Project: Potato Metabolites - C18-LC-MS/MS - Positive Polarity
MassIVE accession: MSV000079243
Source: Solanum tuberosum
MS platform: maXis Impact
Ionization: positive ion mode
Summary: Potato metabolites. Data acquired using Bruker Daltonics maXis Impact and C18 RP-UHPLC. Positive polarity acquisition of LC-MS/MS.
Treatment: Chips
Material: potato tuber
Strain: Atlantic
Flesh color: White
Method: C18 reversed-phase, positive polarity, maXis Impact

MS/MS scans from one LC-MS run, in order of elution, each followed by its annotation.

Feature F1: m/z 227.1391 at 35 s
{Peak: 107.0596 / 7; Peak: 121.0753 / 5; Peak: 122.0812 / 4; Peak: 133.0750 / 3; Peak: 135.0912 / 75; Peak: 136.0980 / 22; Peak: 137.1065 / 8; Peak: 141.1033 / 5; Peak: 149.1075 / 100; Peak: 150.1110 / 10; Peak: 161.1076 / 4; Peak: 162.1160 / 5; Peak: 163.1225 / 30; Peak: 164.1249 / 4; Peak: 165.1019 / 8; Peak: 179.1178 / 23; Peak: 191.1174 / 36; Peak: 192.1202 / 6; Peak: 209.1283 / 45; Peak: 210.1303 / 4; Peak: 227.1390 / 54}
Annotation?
Ion C11H19N2O3+, likely [M+H]+ of C11H18N2O3; structure open.
Annotated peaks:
227.1390 = C11H19N2O3+ (precursor)
209.1283 = C11H17N2O2+ (H2O lost)
191.1174 = C11H15N2O+ (2 H2O lost)
179.1178 = C10H15N2O+ (CH4O2 lost)
165.1019 = C9H13N2O+ (C2H6O2 lost)
163.1225 = C10H15N2+ (CH2O2 + H2O lost)
161.1076 = C10H13N2+ (CH6O3 lost)
149.1075 = C9H13N2+ (C2H6O3 lost)
141.1033 = C7H13N2O+ (C4H6O2 lost)
137.1065 = C8H13N2+ (C3H6O3 lost)
135.0912 = C8H11N2+ (C3H8O3 lost)
122.0812 = C4H12NO3+ (C7H7N lost)
121.0753 = C7H9N2+ (C4H10O3 lost)
107.0596 = C6H7N2+ (C5H12O3 lost)

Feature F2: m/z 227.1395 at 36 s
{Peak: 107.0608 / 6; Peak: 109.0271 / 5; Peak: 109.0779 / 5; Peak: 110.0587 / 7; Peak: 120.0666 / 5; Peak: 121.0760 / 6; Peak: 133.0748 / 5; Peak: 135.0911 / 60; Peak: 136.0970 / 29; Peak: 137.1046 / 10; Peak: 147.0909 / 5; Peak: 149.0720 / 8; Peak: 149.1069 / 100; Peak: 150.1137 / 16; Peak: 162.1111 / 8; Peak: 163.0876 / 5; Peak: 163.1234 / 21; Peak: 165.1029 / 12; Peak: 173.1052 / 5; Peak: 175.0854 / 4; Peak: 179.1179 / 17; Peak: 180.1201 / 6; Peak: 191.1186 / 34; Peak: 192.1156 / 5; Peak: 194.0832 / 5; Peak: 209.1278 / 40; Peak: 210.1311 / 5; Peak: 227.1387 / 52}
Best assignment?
Ion C11H19N2O3+, likely [M+H]+ of C11H18N2O3; structure open.
Annotated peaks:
227.1387 = C11H19N2O3+ (precursor)
209.1278 = C11H17N2O2+ (H2O lost)
191.1186 = C11H15N2O+ (2 H2O lost)
179.1179 = C10H15N2O+ (CH4O2 lost)
175.0854 = C10H11N2O+ (CH8O2 lost)
165.1029 = C9H13N2O+ (C2H6O2 lost)
163.1234 = C10H15N2+ (CH2O2 + H2O lost)
163.0876 = C9H11N2O+ (C2H8O2 lost)
162.1111 = C7H16NO3+ (C4H3N lost)
149.1069 = C9H13N2+ (C2H6O3 lost)
149.0720 = C8H9N2O+ (C3H10O2 lost)
147.0909 = C9H11N2+ (C2H8O3 lost)
135.0911 = C8H11N2+ (C3H8O3 lost)
133.0748 = C8H9N2+ (C3H10O3 lost)
121.0760 = C7H9N2+ (C4H10O3 lost)
120.0666 = C4H10NO3+ (C7H9N lost)
110.0587 = C6H8NO+ (C5H11NO2 lost)
109.0271 = C6H5O2+ (C5H14N2O lost)
107.0608 = C6H7N2+ (C5H12O3 lost)

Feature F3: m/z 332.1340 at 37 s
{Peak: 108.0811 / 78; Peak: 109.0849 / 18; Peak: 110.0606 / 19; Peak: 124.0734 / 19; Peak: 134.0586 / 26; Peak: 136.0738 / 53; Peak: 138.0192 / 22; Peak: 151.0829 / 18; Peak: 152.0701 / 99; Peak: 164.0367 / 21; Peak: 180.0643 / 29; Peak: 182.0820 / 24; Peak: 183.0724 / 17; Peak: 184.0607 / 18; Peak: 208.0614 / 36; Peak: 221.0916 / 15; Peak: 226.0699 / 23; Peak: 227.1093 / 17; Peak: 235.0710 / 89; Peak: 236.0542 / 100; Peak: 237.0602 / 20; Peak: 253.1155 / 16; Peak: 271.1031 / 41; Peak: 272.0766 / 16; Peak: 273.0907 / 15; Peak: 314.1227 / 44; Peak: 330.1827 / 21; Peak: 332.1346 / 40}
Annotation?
Ion C14H22NO8+, likely [M+H]+ of C14H21NO8; structure open.
Annotated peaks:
332.1346 = C14H22NO8+ (precursor)
314.1227 = C14H20NO7+ (H2O lost)
272.0766 = C11H14NO7+ (C3H8O lost)
271.1031 = C12H17NO6+•
236.0542 = C11H10NO5+ (C3H12O3 lost)
226.0699 = C10H12NO5+ (C4H10O3 lost)
184.0607 = C8H10NO4+ (C6H12O4 lost)
182.0820 = C9H12NO3+ (C5H10O5 lost)
180.0643 = C9H10NO3+ (C5H12O5 lost)
152.0701 = C8H10NO2+ (C6H12O6 lost)
138.0192 = C6H4NO3+ (C8H18O5 lost)
110.0606 = C6H8NO+
108.0811 = C7H10N+
Candidates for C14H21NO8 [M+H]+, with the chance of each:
0.07 Cc1ncc(COCC2OC(O)C(O)C(O)C2O)c(CO)c1O
0.04 Pyridoxine + O-Hex, Cc1ncc(COC2OC(CO)C(O)C(O)C2O)c(CO)c1O
0.89 something else

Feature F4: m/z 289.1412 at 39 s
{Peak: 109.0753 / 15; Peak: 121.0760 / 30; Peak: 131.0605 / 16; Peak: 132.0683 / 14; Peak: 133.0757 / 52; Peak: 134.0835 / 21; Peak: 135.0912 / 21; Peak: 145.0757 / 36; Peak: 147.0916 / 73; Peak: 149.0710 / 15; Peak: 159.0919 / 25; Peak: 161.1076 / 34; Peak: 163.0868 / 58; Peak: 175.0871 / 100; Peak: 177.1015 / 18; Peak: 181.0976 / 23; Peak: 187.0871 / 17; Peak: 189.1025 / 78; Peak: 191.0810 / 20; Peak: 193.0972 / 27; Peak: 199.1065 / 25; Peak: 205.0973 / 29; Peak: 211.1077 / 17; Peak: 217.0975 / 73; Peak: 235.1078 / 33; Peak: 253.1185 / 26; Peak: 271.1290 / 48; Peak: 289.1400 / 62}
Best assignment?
Ion C12H21N2O6+, likely [M+H]+ of C12H20N2O6; structure open.
Annotated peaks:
289.1400 = C12H21N2O6+ (precursor)
271.1290 = C12H19N2O5+ (H2O lost)
253.1185 = C12H17N2O4+ (2 H2O lost)
235.1078 = C12H15N2O3+ (3 H2O lost)
217.0975 = C12H13N2O2+ (H8O4 lost)
211.1077 = C10H15N2O3+ (C2H6O3 lost)
205.0973 = C11H13N2O2+ (CH8O4 lost)
199.1065 = C9H15N2O3+ (C3H6O3 lost)
193.0972 = C10H13N2O2+ (C2H8O4 lost)
191.0810 = C10H11N2O2+ (C2H10O4 lost)
189.1025 = C11H13N2O+ (CH8O5 lost)
187.0871 = C11H11N2O+ (CH10O5 lost)
181.0976 = C9H13N2O2+ (C3H8O4 lost)
177.1015 = C10H13N2O+ (C2H8O5 lost)
175.0871 = C10H11N2O+ (C2H10O5 lost)
163.0868 = C9H11N2O+ (C3H10O5 lost)
161.1076 = C10H13N2+ (C2H8O6 lost)
159.0919 = C10H11N2+ (C2H10O6 lost)
149.0710 = C8H9N2O+ (C4H12O5 lost)
147.0916 = C9H11N2+ (C3H10O6 lost)
145.0757 = C9H9N2+ (C3H12O6 lost)
135.0912 = C8H11N2+ (C4H10O6 lost)
134.0835 = C8H10N2+•
133.0757 = C8H9N2+ (C4H12O6 lost)
132.0683 = C8H8N2+•
131.0605 = C8H7N2+ (C4H14O6 lost)
121.0760 = C7H9N2+ (C5H12O6 lost)
109.0753 = C6H9N2+ (C6H12O6 lost)
Candidates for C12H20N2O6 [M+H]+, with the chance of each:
0.09 4-[6-(2,3,4-trihydroxybutyl)pyrazin-2-yl]butane-1,2,3-triol, OCC(O)C(O)Cc1cncc(CC(O)C(O)CO)n1
0.06 4-[5-(2,3,4-trihydroxybutyl)pyrazin-2-yl]butane-1,2,3-triol, OCC(O)C(O)Cc1cnc(CC(O)C(O)CO)cn1 (in silico)
0.85 something else

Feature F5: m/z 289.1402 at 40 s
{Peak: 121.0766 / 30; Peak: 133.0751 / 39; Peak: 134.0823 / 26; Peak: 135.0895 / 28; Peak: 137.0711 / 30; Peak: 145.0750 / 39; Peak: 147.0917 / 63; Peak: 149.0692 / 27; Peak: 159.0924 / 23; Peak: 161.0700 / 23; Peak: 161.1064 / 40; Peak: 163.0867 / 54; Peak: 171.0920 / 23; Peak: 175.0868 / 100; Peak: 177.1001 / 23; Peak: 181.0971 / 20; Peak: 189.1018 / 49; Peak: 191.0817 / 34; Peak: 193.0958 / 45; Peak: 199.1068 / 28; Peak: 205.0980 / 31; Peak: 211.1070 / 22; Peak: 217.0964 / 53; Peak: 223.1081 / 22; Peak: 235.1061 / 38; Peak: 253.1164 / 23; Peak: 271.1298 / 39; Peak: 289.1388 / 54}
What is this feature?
Ion C12H21N2O6+, likely [M+H]+ of C12H20N2O6; structure open.
Annotated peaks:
289.1388 = C12H21N2O6+ (precursor)
271.1298 = C12H19N2O5+ (H2O lost)
253.1164 = C12H17N2O4+ (2 H2O lost)
235.1061 = C12H15N2O3+ (3 H2O lost)
223.1081 = C11H15N2O3+ (CH6O3 lost)
217.0964 = C12H13N2O2+ (H8O4 lost)
211.1070 = C10H15N2O3+ (C2H6O3 lost)
205.0980 = C11H13N2O2+ (CH8O4 lost)
199.1068 = C9H15N2O3+ (C3H6O3 lost)
193.0958 = C10H13N2O2+ (C2H8O4 lost)
191.0817 = C10H11N2O2+ (C2H10O4 lost)
189.1018 = C11H13N2O+ (CH8O5 lost)
181.0971 = C9H13N2O2+ (C3H8O4 lost)
175.0868 = C10H11N2O+ (C2H10O5 lost)
171.0920 = C11H11N2+ (CH10O6 lost)
163.0867 = C9H11N2O+ (C3H10O5 lost)
161.1064 = C10H13N2+ (C2H8O6 lost)
161.0700 = C9H9N2O+ (C3H12O5 lost)
159.0924 = C10H11N2+ (C2H10O6 lost)
147.0917 = C9H11N2+ (C3H10O6 lost)
145.0750 = C9H9N2+ (C3H12O6 lost)
137.0711 = C7H9N2O+ (C5H12O5 lost)
134.0823 = C5H12NO3+ (C7H9NO3 lost)
133.0751 = C8H9N2+ (C4H12O6 lost)
121.0766 = C7H9N2+ (C5H12O6 lost)
Candidates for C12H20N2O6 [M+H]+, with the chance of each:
0.09 4-[6-(2,3,4-trihydroxybutyl)pyrazin-2-yl]butane-1,2,3-triol, OCC(O)C(O)Cc1cncc(CC(O)C(O)CO)n1
0.06 4-[5-(2,3,4-trihydroxybutyl)pyrazin-2-yl]butane-1,2,3-triol, OCC(O)C(O)Cc1cnc(CC(O)C(O)CO)cn1 (in silico)
0.85 something else

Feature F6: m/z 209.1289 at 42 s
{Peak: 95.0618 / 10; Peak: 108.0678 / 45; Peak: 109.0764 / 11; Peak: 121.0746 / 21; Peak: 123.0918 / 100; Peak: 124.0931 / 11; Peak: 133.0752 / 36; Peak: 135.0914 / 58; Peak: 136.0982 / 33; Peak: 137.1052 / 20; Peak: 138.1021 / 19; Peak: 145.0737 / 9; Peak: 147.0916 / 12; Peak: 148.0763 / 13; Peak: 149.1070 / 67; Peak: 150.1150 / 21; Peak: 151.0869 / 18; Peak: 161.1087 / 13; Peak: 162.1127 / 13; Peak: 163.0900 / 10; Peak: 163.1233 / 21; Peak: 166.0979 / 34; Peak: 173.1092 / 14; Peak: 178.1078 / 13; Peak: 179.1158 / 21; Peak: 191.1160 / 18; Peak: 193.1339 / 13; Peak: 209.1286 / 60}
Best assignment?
The ion is C11H17N2O2+.
Annotated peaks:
209.1286 = C11H17N2O2+ (precursor)
166.0979 = C10H14O2+•
163.1233 = C10H15N2+ (CH2O2 lost)
151.0869 = C8H11N2O+ (C3H6O lost)
150.1150 = C9H14N2+•
149.1070 = C9H13N2+ (C2H4O2 lost)
148.0763 = C9H10NO+ (C2H7NO lost)
147.0916 = C9H11N2+ (C2H6O2 lost)
136.0982 = C8H12N2+•
135.0914 = C8H11N2+ (C3H6O2 lost)
133.0752 = C8H9N2+ (C3H8O2 lost)
123.0918 = C7H11N2+ (C4H6O2 lost)
109.0764 = C6H9N2+ (C5H8O2 lost)
108.0678 = C6H8N2+•

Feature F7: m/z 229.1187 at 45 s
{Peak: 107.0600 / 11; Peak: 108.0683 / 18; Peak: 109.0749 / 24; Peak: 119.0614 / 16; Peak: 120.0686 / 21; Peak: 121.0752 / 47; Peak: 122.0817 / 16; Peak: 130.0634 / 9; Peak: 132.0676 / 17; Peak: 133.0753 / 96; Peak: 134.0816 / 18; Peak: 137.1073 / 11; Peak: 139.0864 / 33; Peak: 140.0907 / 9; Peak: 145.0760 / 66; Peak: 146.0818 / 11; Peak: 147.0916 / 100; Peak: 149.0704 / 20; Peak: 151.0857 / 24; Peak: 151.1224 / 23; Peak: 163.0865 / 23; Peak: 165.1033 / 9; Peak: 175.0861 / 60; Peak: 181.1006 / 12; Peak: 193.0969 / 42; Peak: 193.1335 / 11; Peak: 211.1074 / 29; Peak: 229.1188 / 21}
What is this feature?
Ion C10H17N2O4+, likely [M+H]+ of C10H16N2O4; structure open.
Annotated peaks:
229.1188 = C10H17N2O4+ (precursor)
211.1074 = C10H15N2O3+ (H2O lost)
193.0969 = C10H13N2O2+ (2 H2O lost)
175.0861 = C10H11N2O+ (3 H2O lost)
165.1033 = C9H13N2O+ (CH2O2 + H2O lost)
163.0865 = C9H11N2O+ (CH6O3 lost)
151.1224 = C9H15N2+ (CH2O4 lost)
151.0857 = C8H11N2O+ (C2H6O3 lost)
149.0704 = C8H9N2O+ (C2H8O3 lost)
147.0916 = C9H11N2+ (CH6O4 lost)
145.0760 = C9H9N2+ (CH8O4 lost)
139.0864 = C7H11N2O+ (C3H6O3 lost)
137.1073 = C8H13N2+ (C2H4O4 lost)
133.0753 = C8H9N2+ (C2H8O4 lost)
132.0676 = C8H8N2+•
122.0817 = C4H12NO3+ (C6H5NO lost)
121.0752 = C7H9N2+ (C3H8O4 lost)
120.0686 = C7H8N2+•
119.0614 = C7H7N2+ (C3H10O4 lost)
109.0749 = C6H9N2+ (C4H8O4 lost)
108.0683 = C6H8N2+•
107.0600 = C6H7N2+ (C4H10O4 lost)

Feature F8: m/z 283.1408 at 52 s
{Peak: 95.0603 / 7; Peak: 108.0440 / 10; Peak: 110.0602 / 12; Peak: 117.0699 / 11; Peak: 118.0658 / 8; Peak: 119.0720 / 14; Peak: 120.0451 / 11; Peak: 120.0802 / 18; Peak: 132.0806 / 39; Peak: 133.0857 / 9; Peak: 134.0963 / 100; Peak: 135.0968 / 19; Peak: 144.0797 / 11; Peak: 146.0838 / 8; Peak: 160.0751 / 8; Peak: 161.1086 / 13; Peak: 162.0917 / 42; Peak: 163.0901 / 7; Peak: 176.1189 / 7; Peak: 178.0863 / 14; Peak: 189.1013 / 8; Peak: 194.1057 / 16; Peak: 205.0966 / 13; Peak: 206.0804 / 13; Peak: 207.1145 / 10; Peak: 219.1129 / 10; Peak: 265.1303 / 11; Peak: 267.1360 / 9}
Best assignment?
Ion C12H19N4O4+, likely [M+H]+ of C12H18N4O4; structure open.
Annotated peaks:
265.1303 = C12H17N4O3+ (H2O lost)
206.0804 = C11H12NO3+ (CH7N3O lost)
205.0966 = C11H13N2O2+ (CH6N2O2 lost)
194.1057 = C10H14N2O2+•
189.1013 = C11H13N2O+ (CH6N2O3 lost)
178.0863 = C10H12NO2+ (C2H7N3O2 lost)
176.1189 = C10H14N3+ (C2H5NO4 lost)
162.0917 = C10H12NO+ (C2H7N3O3 lost)
160.0751 = C10H10NO+ (C2H9N3O3 lost)
144.0797 = C10H10N+ (C2H9N3O4 lost)
134.0963 = C9H12N+ (C3H7N3O4 lost)
132.0806 = C9H10N+ (C3H9N3O4 lost)
120.0802 = C8H10N+ (C4H9N3O4 lost)
120.0451 = C7H6NO+ (C5H13N3O3 lost)
119.0720 = C8H9N+•
118.0658 = C8H8N+ (C4H11N3O4 lost)
117.0699 = C9H9+ (C3H10N4O4 lost)
110.0602 = C6H8NO+ (C6H11N3O3 lost)
108.0440 = C6H6NO+ (C6H13N3O3 lost)
95.0603 = C5H7N2+ (C7H12N2O4 lost)

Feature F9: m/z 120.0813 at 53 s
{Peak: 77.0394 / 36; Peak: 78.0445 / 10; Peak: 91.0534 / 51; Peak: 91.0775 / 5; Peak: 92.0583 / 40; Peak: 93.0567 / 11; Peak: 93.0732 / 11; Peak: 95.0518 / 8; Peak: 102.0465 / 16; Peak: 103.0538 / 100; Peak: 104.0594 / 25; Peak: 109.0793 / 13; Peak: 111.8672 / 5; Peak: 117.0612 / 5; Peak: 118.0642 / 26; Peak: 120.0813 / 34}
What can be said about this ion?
The ion is C8H10N+.
Annotated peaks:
120.0813 = C8H10N+ (precursor)
103.0538 = C8H7+ (NH3 lost)
102.0465 = C8H6+•
91.0534 = C7H7+ (CH3N lost)
77.0394 = C6H5+ (C2H5N lost)

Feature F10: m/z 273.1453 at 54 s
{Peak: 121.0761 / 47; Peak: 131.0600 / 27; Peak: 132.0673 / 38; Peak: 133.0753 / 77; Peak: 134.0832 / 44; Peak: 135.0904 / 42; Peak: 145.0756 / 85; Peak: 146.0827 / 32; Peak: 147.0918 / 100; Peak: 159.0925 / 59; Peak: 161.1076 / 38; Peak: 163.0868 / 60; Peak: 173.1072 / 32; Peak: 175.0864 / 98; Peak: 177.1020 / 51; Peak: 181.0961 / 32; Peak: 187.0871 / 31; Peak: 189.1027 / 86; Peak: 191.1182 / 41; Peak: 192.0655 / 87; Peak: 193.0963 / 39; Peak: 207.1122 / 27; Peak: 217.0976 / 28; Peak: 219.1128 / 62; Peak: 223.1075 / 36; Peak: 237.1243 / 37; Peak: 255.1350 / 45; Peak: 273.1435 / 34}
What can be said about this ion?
Ion C12H21N2O5+, likely [M+H]+ of C12H20N2O5; structure open. Likely class: Diazines.
Annotated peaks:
273.1435 = C12H21N2O5+ (precursor)
255.1350 = C12H19N2O4+ (H2O lost)
237.1243 = C12H17N2O3+ (2 H2O lost)
223.1075 = C11H15N2O3+ (CH6O2 lost)
219.1128 = C12H15N2O2+ (3 H2O lost)
207.1122 = C11H15N2O2+ (CH6O3 lost)
193.0963 = C10H13N2O2+ (C2H8O3 lost)
192.0655 = C10H10NO3+ (C2H11NO2 lost)
191.1182 = C11H15N2O+ (CH6O4 lost)
189.1027 = C11H13N2O+ (CH8O4 lost)
187.0871 = C11H11N2O+ (CH10O4 lost)
181.0961 = C9H13N2O2+ (C3H8O3 lost)
177.1020 = C10H13N2O+ (C2H8O4 lost)
175.0864 = C10H11N2O+ (C2H10O4 lost)
173.1072 = C11H13N2+ (CH8O5 lost)
163.0868 = C9H11N2O+ (C3H10O4 lost)
161.1076 = C10H13N2+ (C2H8O5 lost)
159.0925 = C10H11N2+ (C2H10O5 lost)
147.0918 = C9H11N2+ (C3H10O5 lost)
146.0827 = C9H10N2+•
145.0756 = C9H9N2+ (C3H12O5 lost)
135.0904 = C8H11N2+ (C4H10O5 lost)
134.0832 = C8H10N2+•
133.0753 = C8H9N2+ (C4H12O5 lost)
132.0673 = C8H8N2+•
131.0600 = C8H7N2+ (C4H14O5 lost)
121.0761 = C7H9N2+ (C5H12O5 lost)
Candidates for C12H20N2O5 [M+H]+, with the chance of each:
0.18 4-[5-(3,4-dihydroxybutyl)pyrazin-2-yl]butane-1,2,3-triol, OCC(O)CCc1cnc(CC(O)C(O)CO)cn1
0.82 something else

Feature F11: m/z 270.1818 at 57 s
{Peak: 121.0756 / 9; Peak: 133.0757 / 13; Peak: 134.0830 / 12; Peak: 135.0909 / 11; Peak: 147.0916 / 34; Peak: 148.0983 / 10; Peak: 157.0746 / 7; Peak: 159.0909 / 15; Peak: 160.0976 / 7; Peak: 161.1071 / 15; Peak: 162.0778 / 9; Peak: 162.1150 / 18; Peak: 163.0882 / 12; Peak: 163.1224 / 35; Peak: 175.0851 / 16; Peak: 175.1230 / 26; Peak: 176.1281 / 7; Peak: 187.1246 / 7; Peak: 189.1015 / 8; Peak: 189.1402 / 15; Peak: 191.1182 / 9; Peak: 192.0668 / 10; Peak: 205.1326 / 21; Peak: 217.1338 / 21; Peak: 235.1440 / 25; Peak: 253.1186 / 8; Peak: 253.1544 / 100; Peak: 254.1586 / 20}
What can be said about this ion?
Tentative composition C13H24N3O3+.
Annotated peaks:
253.1544 = C13H21N2O3+ (NH3 lost)
235.1440 = C13H19N2O2+ (H2O + NH3 lost)
217.1338 = C13H17N2O+ (2 H2O + NH3 lost)
205.1326 = C12H17N2O+ (CH7NO2 lost)
191.1182 = C11H15N2O+ (C2H9NO2 lost)
189.1015 = C11H13N2O+ (C2H11NO2 lost)
175.1230 = C11H15N2+ (C2H9NO3 lost)
175.0851 = C10H11N2O+ (C3H13NO2 lost)
163.1224 = C10H15N2+ (C3H9NO3 lost)
162.1150 = C10H14N2+•
161.1071 = C10H13N2+ (C3H11NO3 lost)
160.0976 = C7H14NO3+ (C6H10N2 lost)
159.0909 = C10H11N2+ (C3H13NO3 lost)
148.0983 = C9H12N2+•
147.0916 = C9H11N2+ (C4H13NO3 lost)
135.0909 = C8H11N2+ (C5H13NO3 lost)
134.0830 = C8H10N2+•
133.0757 = C8H9N2+ (C5H15NO3 lost)
121.0756 = C7H9N2+ (C6H15NO3 lost)

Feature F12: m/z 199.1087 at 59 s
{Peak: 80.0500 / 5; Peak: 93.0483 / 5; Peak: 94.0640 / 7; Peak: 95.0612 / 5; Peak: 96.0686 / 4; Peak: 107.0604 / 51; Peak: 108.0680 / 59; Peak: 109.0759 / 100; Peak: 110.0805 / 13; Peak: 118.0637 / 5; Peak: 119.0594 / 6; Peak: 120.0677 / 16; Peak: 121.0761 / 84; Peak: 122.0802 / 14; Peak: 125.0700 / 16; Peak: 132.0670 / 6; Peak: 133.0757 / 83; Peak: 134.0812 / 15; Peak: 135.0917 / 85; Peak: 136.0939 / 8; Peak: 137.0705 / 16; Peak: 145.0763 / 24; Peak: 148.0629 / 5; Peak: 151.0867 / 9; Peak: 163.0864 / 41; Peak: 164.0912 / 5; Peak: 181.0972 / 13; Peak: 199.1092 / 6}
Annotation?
Ion C9H15N2O3+, likely [M+H]+ of C9H14N2O3; structure open.
Annotated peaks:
199.1092 = C9H15N2O3+ (precursor)
181.0972 = C9H13N2O2+ (H2O lost)
163.0864 = C9H11N2O+ (2 H2O lost)
151.0867 = C8H11N2O+ (CH4O2 lost)
145.0763 = C9H9N2+ (3 H2O lost)
137.0705 = C7H9N2O+ (C2H6O2 lost)
135.0917 = C8H11N2+ (CH2O2 + H2O lost)
133.0757 = C8H9N2+ (CH6O3 lost)
125.0700 = C6H9N2O+ (C3H6O2 lost)
121.0761 = C7H9N2+ (C2H6O3 lost)
120.0677 = C7H8N2+•
119.0594 = C7H7N2+ (C2H8O3 lost)
109.0759 = C6H9N2+ (C3H6O3 lost)
108.0680 = C6H8N2+•
107.0604 = C6H7N2+ (C3H8O3 lost)
95.0612 = C5H7N2+ (C4H8O3 lost)
94.0640 = C6H8N+ (C3H7NO3 lost)
80.0500 = C5H6N+ (C4H9NO3 lost)
Candidates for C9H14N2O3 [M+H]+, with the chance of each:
0.36 2-Methyl-3-(2',3',4'-trihydroxybutyl)pyrazine, Cc1nccnc1CC(O)C(O)CO
0.17 4-(6-methylpyrazin-2-yl)butane-1,2,3-triol, Cc1cncc(CC(O)C(O)CO)n1
0.47 something else

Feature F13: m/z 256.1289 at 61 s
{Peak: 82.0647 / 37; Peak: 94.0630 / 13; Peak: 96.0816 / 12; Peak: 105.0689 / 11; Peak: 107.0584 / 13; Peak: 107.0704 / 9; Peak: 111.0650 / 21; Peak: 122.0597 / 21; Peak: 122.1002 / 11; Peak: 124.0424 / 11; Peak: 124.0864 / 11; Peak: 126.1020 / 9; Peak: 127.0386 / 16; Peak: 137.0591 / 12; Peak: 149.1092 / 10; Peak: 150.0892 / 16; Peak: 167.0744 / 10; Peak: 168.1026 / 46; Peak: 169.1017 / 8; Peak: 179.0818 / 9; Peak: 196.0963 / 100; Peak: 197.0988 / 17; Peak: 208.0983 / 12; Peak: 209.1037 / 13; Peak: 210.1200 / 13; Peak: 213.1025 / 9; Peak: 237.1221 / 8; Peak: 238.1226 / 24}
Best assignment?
The ion is C11H18N3O4+.
Annotated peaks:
196.0963 = C10H14NO3+ (CH4N2O lost)
179.0818 = C9H11N2O2+ (C2H7NO2 lost)
168.1026 = C9H14NO2+ (C2H4N2O2 lost)
137.0591 = C8H9O2+ (C3H9N3O2 lost)
127.0386 = C6H7O3+ (C5H11N3O lost)
126.1020 = C6H12N3+ (C5H6O4 lost)
124.0864 = C6H10N3+ (C5H8O4 lost)
122.0597 = C7H8NO+ (C4H10N2O3 lost)
107.0704 = C4H11O3+ (C7H7N3O lost)
105.0689 = C8H9+ (C3H9N3O4 lost)
96.0816 = C6H10N+ (C5H8N2O4 lost)
82.0647 = C5H8N+ (C6H10N2O4 lost)

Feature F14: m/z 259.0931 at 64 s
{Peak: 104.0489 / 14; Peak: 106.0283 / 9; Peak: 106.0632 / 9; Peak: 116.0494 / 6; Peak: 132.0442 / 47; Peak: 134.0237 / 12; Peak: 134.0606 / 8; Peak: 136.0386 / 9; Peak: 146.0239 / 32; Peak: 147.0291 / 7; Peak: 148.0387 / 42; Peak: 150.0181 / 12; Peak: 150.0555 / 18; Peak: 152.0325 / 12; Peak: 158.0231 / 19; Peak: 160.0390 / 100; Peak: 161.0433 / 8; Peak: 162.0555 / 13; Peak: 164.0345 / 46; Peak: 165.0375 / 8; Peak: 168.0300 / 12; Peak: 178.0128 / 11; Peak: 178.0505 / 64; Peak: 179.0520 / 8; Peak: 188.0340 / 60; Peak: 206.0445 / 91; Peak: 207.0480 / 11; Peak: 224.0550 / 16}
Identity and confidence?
The ion is C10H15N2O6+.
Annotated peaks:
224.0550 = C10H10NO5+ (H2O + NH3 lost)
206.0445 = C10H8NO4+ (2 H2O + NH3 lost)
188.0340 = C10H6NO3+ (H9NO3 lost)
178.0505 = C9H8NO3+ (CH7NO3 lost)
168.0300 = C7H6NO4+ (C3H9NO2 lost)
164.0345 = C8H6NO3+ (C2H9NO3 lost)
162.0555 = C9H8NO2+ (CH7NO4 lost)
160.0390 = C9H6NO2+ (CH9NO4 lost)
150.0555 = C8H8NO2+ (C2H7NO4 lost)
150.0181 = C7H4NO3+ (C3H11NO3 lost)
148.0387 = C8H6NO2+ (C2H9NO4 lost)
136.0386 = C7H6NO2+ (C3H9NO4 lost)
134.0606 = C8H8NO+ (C2H7NO5 lost)
134.0237 = C7H4NO2+ (C3H11NO4 lost)
132.0442 = C8H6NO+ (C2H9NO5 lost)
116.0494 = C8H6N+ (C2H9NO6 lost)
106.0283 = C6H4NO+ (C4H11NO5 lost)
104.0489 = C7H6N+ (C3H9NO6 lost)

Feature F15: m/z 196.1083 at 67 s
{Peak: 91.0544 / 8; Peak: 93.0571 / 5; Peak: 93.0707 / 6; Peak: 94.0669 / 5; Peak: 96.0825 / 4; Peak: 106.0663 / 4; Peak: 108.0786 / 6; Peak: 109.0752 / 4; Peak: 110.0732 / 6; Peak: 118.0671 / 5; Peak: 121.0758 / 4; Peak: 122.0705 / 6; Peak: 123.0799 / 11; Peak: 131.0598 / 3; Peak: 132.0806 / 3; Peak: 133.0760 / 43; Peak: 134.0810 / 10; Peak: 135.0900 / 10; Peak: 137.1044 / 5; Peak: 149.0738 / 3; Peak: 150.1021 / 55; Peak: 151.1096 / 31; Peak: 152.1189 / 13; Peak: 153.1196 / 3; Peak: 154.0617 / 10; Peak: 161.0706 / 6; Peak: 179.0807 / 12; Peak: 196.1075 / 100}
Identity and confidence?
The ion is C9H14N3O2+.
Annotated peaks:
196.1075 = C9H14N3O2+ (precursor)
179.0807 = C9H11N2O2+ (NH3 lost)
161.0706 = C9H9N2O+ (H2O + NH3 lost)
154.0617 = C6H8N3O2+ (C3H6 lost)
152.1189 = C8H14N3+ (CO2 lost)
151.1096 = C8H13N3+•
150.1021 = C8H12N3+ (CH2O2 lost)
133.0760 = C8H9N2+ (CH5NO2 lost)
131.0598 = C8H7N2+ (CH7NO2 lost)
123.0799 = C8H11O+ (CH3N3O lost)
122.0705 = C6H8N3+ (C3H6O2 lost)
121.0758 = C7H9N2+ (C2H5NO2 lost)
109.0752 = C6H9N2+ (C3H5NO2 lost)
106.0663 = C7H8N+ (C2H6N2O2 lost)
93.0707 = C7H9+ (C2H5N3O2 lost)
91.0544 = C7H7+ (C2H7N3O2 lost)

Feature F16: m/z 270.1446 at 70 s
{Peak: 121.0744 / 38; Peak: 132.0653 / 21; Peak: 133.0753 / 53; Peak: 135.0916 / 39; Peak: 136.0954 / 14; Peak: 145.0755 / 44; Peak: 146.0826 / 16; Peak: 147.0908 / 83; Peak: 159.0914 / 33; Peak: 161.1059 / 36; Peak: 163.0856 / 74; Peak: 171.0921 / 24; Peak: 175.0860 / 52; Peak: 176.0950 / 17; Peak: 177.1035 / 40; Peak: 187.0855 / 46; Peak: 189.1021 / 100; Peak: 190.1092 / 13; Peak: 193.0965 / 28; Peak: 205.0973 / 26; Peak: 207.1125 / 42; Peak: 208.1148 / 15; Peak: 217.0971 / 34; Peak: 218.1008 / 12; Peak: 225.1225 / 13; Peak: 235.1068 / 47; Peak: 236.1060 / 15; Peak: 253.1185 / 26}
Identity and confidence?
The ion is C12H20N3O4+.
Annotated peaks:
253.1185 = C12H17N2O4+ (NH3 lost)
235.1068 = C12H15N2O3+ (H2O + NH3 lost)
225.1225 = C11H17N2O3+ (CH3NO lost)
217.0971 = C12H13N2O2+ (2 H2O + NH3 lost)
207.1125 = C11H15N2O2+ (CH5NO2 lost)
205.0973 = C11H13N2O2+ (CH7NO2 lost)
193.0965 = C10H13N2O2+ (C2H7NO2 lost)
190.1092 = C11H14N2O+•
189.1021 = C11H13N2O+ (CH7NO3 lost)
187.0855 = C11H11N2O+ (CH9NO3 lost)
176.0950 = C10H12N2O+•
175.0860 = C10H11N2O+ (C2H9NO3 lost)
171.0921 = C11H11N2+ (CH9NO4 lost)
163.0856 = C9H11N2O+ (C3H9NO3 lost)
159.0914 = C10H11N2+ (C2H9NO4 lost)
147.0908 = C9H11N2+ (C3H9NO4 lost)
146.0826 = C9H10N2+•
145.0755 = C9H9N2+ (C3H11NO4 lost)
135.0916 = C8H11N2+ (C4H9NO4 lost)
133.0753 = C8H9N2+ (C4H11NO4 lost)
132.0653 = C5H10NO3+ (C7H10N2O lost)

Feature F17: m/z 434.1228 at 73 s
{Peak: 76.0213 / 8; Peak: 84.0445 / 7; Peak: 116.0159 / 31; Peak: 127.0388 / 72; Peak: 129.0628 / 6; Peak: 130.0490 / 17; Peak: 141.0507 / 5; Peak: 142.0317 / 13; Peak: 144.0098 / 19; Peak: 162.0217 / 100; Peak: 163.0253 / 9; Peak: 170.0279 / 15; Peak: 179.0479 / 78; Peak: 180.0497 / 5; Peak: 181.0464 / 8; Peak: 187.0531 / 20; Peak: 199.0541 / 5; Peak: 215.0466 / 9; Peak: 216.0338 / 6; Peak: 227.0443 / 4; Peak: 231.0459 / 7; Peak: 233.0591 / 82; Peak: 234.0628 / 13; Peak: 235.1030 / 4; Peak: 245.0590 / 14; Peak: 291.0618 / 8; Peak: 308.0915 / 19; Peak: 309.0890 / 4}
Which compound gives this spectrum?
Ion C16H24N3O9S+, likely [M+H]+ of C16H23N3O9S; structure open.
Annotated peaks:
309.0890 = C14H17N2O4S+ (C2H7NO5 lost)
308.0915 = C10H18N3O6S+ (C6H6O3 lost)
291.0618 = C13H11N2O6+ (C3H13NO3S lost)
245.0590 = C9H13N2O4S+ (C7H11NO5 lost)
227.0443 = C12H7N2O3+
215.0466 = C11H7N2O3+
181.0464 = C4H9N2O6+
170.0279 = C7H8NO2S+
162.0217 = C5H8NO3S+
142.0317 = C6H8NOS+
141.0507 = C2H9N2O5+
130.0490 = C5H8NO3+
127.0388 = C6H7O3+
116.0159 = C4H6NOS+
84.0445 = C4H6NO+
76.0213 = C2H6NS+

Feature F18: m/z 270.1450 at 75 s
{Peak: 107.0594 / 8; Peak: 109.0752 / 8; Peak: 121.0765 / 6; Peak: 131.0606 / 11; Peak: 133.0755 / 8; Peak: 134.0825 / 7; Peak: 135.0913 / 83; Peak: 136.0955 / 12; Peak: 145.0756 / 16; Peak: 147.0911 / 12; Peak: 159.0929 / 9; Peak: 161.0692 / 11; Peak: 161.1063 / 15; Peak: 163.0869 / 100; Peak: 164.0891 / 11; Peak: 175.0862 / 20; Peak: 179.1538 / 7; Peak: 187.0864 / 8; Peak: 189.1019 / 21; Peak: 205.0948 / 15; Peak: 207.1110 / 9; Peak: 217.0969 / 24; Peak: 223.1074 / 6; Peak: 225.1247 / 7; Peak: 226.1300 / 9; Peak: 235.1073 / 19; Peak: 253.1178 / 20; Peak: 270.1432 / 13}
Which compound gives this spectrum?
Ion C12H20N3O4+, likely [M+H]+ of C12H19N3O4; structure open.
Annotated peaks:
270.1432 = C12H20N3O4+ (precursor)
253.1178 = C12H17N2O4+ (NH3 lost)
235.1073 = C12H15N2O3+ (H2O + NH3 lost)
225.1247 = C11H17N2O3+ (CH3NO lost)
223.1074 = C11H15N2O3+ (CH5NO lost)
217.0969 = C12H13N2O2+ (2 H2O + NH3 lost)
189.1019 = C11H13N2O+ (CH7NO3 lost)
187.0864 = C11H11N2O+ (CH9NO3 lost)
179.1538 = C11H19N2+ (CHNO4 lost)
175.0862 = C10H11N2O+ (C2H9NO3 lost)
163.0869 = C9H11N2O+ (C3H9NO3 lost)
161.1063 = C10H13N2+ (C2H7NO4 lost)
147.0911 = C9H11N2+ (C3H9NO4 lost)
145.0756 = C9H9N2+ (C3H11NO4 lost)
135.0913 = C8H11N2+ (C4H9NO4 lost)
133.0755 = C8H9N2+ (C4H11NO4 lost)
131.0606 = C8H7N2+ (C4H13NO4 lost)
121.0765 = C7H9N2+ (C5H11NO4 lost)
109.0752 = C6H9N2+ (C6H11NO4 lost)
107.0594 = C6H7N2+ (C6H13NO4 lost)

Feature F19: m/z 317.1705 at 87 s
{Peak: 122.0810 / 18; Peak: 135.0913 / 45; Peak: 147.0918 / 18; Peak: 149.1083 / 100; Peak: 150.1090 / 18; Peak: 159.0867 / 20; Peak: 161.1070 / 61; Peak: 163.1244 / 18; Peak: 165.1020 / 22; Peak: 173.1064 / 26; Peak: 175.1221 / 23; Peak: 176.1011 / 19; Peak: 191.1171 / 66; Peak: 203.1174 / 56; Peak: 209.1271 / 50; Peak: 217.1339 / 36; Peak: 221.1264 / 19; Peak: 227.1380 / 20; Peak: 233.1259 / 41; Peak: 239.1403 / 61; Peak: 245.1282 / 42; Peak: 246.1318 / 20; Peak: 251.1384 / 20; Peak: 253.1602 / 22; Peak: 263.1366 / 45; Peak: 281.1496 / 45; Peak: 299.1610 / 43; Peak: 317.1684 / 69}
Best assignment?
Ion C14H25N2O6+, likely [M+H]+ of C14H24N2O6; structure open.
Annotated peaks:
317.1684 = C14H25N2O6+ (precursor)
299.1610 = C14H23N2O5+ (H2O lost)
281.1496 = C14H21N2O4+ (2 H2O lost)
251.1384 = C13H19N2O3+ (CH6O3 lost)
245.1282 = C14H17N2O2+ (H8O4 lost)
239.1403 = C12H19N2O3+ (C2H6O3 lost)
227.1380 = C11H19N2O3+ (C3H6O3 lost)
217.1339 = C13H17N2O+ (CH8O5 lost)
209.1271 = C11H17N2O2+ (C3H8O4 lost)
203.1174 = C12H15N2O+ (C2H10O5 lost)
191.1171 = C11H15N2O+ (C3H10O5 lost)
175.1221 = C11H15N2+ (C3H10O6 lost)
173.1064 = C11H13N2+ (C3H12O6 lost)
165.1020 = C9H13N2O+ (C5H12O5 lost)
161.1070 = C10H13N2+ (C4H12O6 lost)
149.1083 = C9H13N2+ (C5H12O6 lost)
147.0918 = C9H11N2+ (C5H14O6 lost)
135.0913 = C8H11N2+ (C6H14O6 lost)
122.0810 = C4H12NO3+ (C10H13NO3 lost)
Candidates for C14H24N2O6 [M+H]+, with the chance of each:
0.10 CC(c1cnc(C(C)C(O)C(O)CO)cn1)C(O)C(O)CO
0.90 something else

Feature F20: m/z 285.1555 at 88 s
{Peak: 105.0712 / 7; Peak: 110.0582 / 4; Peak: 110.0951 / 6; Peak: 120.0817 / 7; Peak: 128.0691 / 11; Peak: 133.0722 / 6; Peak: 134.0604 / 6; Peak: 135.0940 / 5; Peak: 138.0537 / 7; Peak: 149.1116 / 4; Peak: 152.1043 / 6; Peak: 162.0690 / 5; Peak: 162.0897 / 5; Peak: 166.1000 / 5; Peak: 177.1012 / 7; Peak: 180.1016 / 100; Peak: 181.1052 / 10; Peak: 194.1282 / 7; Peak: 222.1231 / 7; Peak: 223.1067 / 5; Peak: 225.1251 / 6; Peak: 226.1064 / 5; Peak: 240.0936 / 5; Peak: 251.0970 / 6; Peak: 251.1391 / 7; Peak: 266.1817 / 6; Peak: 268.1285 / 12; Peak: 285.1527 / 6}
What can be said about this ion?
Level 4: C12H20N4O4 | [M+H]+.
Annotated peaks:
285.1527 = C12H21N4O4+ (precursor)
268.1285 = C12H18N3O4+ (NH3 lost)
226.1064 = C11H16NO4+ (CH5N3 lost)
223.1067 = C11H15N2O3+ (CH6N2O lost)
222.1231 = C11H16N3O2+ (CH5NO2 lost)
194.1282 = C10H16N3O+ (C2H5NO3 lost)
180.1016 = C10H14NO2+ (C2H7N3O2 lost)
177.1012 = C10H13N2O+ (C2H8N2O3 lost)
134.0604 = C8H8NO+ (C4H13N3O3 lost)
120.0817 = C8H10N+ (C4H11N3O4 lost)
110.0951 = C7H12N+ (C5H9N3O4 lost)

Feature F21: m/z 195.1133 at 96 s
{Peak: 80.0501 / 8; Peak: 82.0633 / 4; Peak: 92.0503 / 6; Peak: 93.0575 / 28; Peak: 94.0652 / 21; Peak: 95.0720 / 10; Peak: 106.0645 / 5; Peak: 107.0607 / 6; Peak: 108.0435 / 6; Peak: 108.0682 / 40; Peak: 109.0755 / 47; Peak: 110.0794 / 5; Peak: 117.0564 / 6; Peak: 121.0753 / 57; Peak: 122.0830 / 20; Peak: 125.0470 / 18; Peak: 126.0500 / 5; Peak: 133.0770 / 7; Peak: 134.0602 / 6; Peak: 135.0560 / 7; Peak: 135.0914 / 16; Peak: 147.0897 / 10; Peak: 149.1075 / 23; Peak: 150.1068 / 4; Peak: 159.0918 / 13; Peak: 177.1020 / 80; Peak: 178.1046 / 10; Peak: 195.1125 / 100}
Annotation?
The ion is C10H15N2O2+.
Annotated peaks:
195.1125 = C10H15N2O2+ (precursor)
177.1020 = C10H13N2O+ (H2O lost)
159.0918 = C10H11N2+ (2 H2O lost)
149.1075 = C9H13N2+ (CH2O2 lost)
135.0914 = C8H11N2+ (C2H4O2 lost)
135.0560 = C7H7N2O+ (C3H8O lost)
134.0602 = C8H8NO+ (C2H7NO lost)
133.0770 = C8H9N2+ (C2H6O2 lost)
125.0470 = C6H7NO2+•
122.0830 = C7H10N2+•
121.0753 = C7H9N2+ (C3H6O2 lost)
109.0755 = C6H9N2+ (C4H6O2 lost)
108.0682 = C6H8N2+•
108.0435 = C6H6NO+ (C4H9NO lost)
107.0607 = C6H7N2+ (C4H8O2 lost)
106.0645 = C7H8N+ (C3H7NO2 lost)
94.0652 = C6H8N+ (C4H7NO2 lost)
93.0575 = C6H7N+•
92.0503 = C6H6N+ (C4H9NO2 lost)
80.0501 = C5H6N+ (C5H9NO2 lost)

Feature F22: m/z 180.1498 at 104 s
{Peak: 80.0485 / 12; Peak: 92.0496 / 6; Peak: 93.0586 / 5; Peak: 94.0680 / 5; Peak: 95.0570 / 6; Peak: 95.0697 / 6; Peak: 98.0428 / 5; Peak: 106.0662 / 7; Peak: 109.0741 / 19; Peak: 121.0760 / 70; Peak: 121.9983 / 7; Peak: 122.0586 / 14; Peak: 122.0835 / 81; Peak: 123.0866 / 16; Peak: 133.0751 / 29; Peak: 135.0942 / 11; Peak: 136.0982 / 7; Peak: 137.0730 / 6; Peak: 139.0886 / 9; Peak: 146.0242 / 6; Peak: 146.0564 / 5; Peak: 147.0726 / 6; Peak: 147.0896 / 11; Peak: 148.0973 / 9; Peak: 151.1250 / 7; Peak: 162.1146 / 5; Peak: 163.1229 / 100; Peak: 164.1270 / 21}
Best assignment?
Ion C10H18N3+, likely [M+H]+ of C10H17N3; structure open.
Annotated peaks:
163.1229 = C10H15N2+ (NH3 lost)
122.0835 = C7H10N2+•
121.0760 = C7H9N2+ (C3H9N lost)
106.0662 = C7H8N+ (C3H10N2 lost)
92.0496 = C6H6N+ (C4H12N2 lost)
80.0485 = C5H6N+ (C5H12N2 lost)
